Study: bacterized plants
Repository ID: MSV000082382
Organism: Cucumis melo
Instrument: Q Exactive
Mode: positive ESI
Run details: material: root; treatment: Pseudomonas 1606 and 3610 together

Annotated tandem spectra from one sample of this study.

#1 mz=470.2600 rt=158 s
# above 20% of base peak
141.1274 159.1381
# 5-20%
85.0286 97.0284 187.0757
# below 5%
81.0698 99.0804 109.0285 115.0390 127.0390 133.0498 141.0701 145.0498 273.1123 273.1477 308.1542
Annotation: C20H40NO11+; most likely C20H36O11 as [M+NH4]+. No structure assigned. Class: Fatty Acyls.
Fragment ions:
85.0286: C4H5O2+
97.0284: C5H5O2+
141.1274: C9H17O+
159.1381: C9H19O2+
187.0757: C12H11O2+

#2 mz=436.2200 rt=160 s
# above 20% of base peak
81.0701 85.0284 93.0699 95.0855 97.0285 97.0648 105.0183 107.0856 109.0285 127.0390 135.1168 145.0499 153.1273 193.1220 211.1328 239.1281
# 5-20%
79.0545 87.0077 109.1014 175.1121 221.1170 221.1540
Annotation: C19H34NO10+; most likely C19H30O10 as [M+NH4]+. No structure assigned.
Ranked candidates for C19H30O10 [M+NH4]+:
10% CC(C)C1=CC(OC2OC(COC(=O)CC(=O)O)C(O)C(O)C2O)C(C)(O)CC1
4% CC(C)C1=C(OC2OC(COC(=O)CC(=O)O)C(O)C(O)C2O)CC(C)(O)CC1
86% other
Fragment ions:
79.0545: C6H7+
81.0701: C6H9+
85.0284: C4H5O2+
87.0077: C3H3O3+
93.0699: C7H9+
95.0855: C7H11+
97.0285: C5H5O2+
97.0648: C6H9O+
105.0183: C3H5O4+
107.0856: C8H11+
109.0285: C6H5O2+
109.1014: C8H13+
127.0390: C6H7O3+
135.1168: C10H15+
145.0499: C6H9O4+
153.1273: C10H17O+
175.1121: C12H15O+
193.1220: C12H17O2+
211.1328: C12H19O3+
221.1170: C13H17O3+
221.1540: C14H21O2+
239.1281: C13H19O4+

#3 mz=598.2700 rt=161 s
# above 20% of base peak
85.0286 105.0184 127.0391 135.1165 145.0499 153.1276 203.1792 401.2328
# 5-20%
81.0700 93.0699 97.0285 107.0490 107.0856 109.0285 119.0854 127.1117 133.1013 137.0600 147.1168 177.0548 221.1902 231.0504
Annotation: C25H44NO15+; most likely C25H40O15 as [M+NH4]+. No structure assigned.
Fragment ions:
81.0700: C6H9+
85.0286: C4H5O2+
93.0699: C7H9+
97.0285: C5H5O2+
105.0184: C3H5O4+
107.0490: C7H7O+
107.0856: C8H11+
109.0285: C6H5O2+
119.0854: C9H11+
127.0391: C6H7O3+
127.1117: C8H15O+
133.1013: C10H13+
135.1165: C10H15+
137.0600: C8H9O2+
145.0499: C6H9O4+
147.1168: C11H15+
153.1276: C10H17O+
177.0548: C10H9O3+
203.1792: C15H23+
221.1902: C15H25O+
231.0504: C9H11O7+
401.2328: C24H33O5+

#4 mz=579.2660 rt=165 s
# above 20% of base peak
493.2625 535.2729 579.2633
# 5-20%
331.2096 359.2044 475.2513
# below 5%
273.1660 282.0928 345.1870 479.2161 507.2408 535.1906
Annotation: Unassigned.

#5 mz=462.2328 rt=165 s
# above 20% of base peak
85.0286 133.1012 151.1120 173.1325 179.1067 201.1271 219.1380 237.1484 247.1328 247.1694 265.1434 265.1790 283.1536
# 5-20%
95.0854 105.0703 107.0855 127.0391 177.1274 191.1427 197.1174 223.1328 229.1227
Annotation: Ion formula C19H37NNaO10+; adduct and structure open. Another ion of the same compound would help confirm this.
Fragment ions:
85.0286: C4H5O2+
95.0854: C7H11+
105.0703: C8H9+
107.0855: C8H11+
127.0391: C6H7O3+
133.1012: C10H13+
151.1120: C10H15O+
173.1325: C13H17+
177.1274: C12H17O+
179.1067: C11H15O2+
191.1427: C13H19O+
197.1174: C11H17O3+
201.1271: C14H17O+
219.1380: C14H19O2+
223.1328: C13H19O3+
229.1227: C15H17O2+
237.1484: C14H21O3+
247.1328: C15H19O3+
247.1694: C16H23O2+

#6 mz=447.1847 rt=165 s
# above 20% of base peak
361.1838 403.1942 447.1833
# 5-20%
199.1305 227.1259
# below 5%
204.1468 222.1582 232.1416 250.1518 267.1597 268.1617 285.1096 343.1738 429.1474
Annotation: C18H32NaO11+; most likely C18H32O11 as [M+Na]+. No structure assigned.
Fragment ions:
199.1305: C9H20NaO3+
227.1259: C10H20NaO4+
361.1838: C15H30NaO8+ loss of C3H2O3
403.1942: C17H32NaO9+ loss of CO2
447.1833: precursor

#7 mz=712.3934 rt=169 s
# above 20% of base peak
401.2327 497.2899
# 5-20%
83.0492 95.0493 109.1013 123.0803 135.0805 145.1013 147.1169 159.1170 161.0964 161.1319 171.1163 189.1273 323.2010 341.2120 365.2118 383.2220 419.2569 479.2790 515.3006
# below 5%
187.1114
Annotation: C36H58NO13+; most likely C36H54O13 as [M+NH4]+. No structure assigned. Class: Steroids and steroid derivatives.
Fragment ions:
83.0492: C5H7O+
95.0493: C6H7O+
109.1013: C8H13+
123.0803: C8H11O+
135.0805: C9H11O+
145.1013: C11H13+
147.1169: C11H15+
159.1170: C12H15+
161.0964: C11H13O+
161.1319: C12H17+
171.1163: C13H15+
187.1114: C13H15O+
189.1273: C13H17O+
323.2010: C22H27O2+
341.2120: C22H29O3+
365.2118: C24H29O3+
383.2220: C24H31O4+
401.2327: C24H33O5+
515.3006: C30H43O7+

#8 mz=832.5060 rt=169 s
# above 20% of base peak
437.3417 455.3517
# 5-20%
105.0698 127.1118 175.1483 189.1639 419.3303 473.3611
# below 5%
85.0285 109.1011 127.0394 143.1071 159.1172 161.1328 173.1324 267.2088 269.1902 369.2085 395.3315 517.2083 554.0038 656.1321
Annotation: C42H74NO15+; most likely C42H70O15 as [M+NH4]+. No structure assigned. Class: Steroids and steroid derivatives.
Fragment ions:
85.0285: C4H5O2+
105.0698: C8H9+
127.1118: C8H15O+
173.1324: C13H17+
175.1483: C13H19+
189.1639: C14H21+
419.3303: C30H43O+
437.3417: C30H45O2+
455.3517: C30H47O3+
473.3611: C30H49O4+

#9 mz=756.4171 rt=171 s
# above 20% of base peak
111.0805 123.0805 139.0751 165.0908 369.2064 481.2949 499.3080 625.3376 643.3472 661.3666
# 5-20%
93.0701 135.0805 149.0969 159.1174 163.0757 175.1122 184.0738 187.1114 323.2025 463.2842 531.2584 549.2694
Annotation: Ion formula C38H62NO14+; adduct and structure open. Class: Steroids and steroid derivatives.
Fragment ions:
93.0701: C7H9+
111.0805: C7H11O+
123.0805: C8H11O+
135.0805: C9H11O+
139.0751: C8H11O2+
149.0969: C10H13O+
159.1174: C12H15+
163.0757: C10H11O2+
165.0908: C10H13O2+
175.1122: C12H15O+
187.1114: C13H15O+
323.2025: C22H27O2+
369.2064: C23H29O4+
499.3080: C30H43O6+
549.2694: C29H41O10+
625.3376: C36H49O9+
643.3472: C36H51O10+
661.3666: C32H55NO13+•

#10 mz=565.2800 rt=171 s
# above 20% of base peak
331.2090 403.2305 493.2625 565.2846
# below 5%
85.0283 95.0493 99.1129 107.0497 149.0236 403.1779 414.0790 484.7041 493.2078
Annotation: No confident match or formula.

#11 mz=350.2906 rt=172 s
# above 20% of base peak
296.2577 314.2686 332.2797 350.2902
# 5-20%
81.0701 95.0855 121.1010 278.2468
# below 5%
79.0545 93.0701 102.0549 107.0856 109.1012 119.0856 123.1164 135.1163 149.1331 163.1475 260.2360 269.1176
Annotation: C18H40NO5+; most likely C18H39NO5 as [M+H]+. No structure assigned.
Fragment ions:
79.0545: C6H7+
81.0701: C6H9+
93.0701: C7H9+
95.0855: C7H11+
109.1012: C8H13+
121.1010: C9H13+
123.1164: C9H15+
278.2468: C18H32NO+ loss of H8O4
296.2577: C18H34NO2+ loss of 3 H2O
314.2686: C18H36NO3+ loss of 2 H2O
332.2797: C18H38NO4+ loss of H2O
350.2902: precursor

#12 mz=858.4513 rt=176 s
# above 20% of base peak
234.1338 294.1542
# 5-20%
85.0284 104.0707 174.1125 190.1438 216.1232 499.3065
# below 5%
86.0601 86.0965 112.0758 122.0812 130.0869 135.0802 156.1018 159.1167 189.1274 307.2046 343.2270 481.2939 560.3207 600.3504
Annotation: Ion formula C42H68NO17+; adduct and structure open. Class: Steroids and steroid derivatives.
Fragment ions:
85.0284: C4H5O2+
86.0965: C5H12N+
104.0707: C4H10NO2+
112.0758: C6H10NO+
122.0812: C4H12NO3+
174.1125: C8H16NO3+
189.1274: C13H17O+
190.1438: C9H20NO3+
216.1232: C10H18NO4+
234.1338: C10H20NO5+
294.1542: C12H24NO7+
343.2270: C22H31O3+
499.3065: C30H43O6+
560.3207: C31H46NO8+
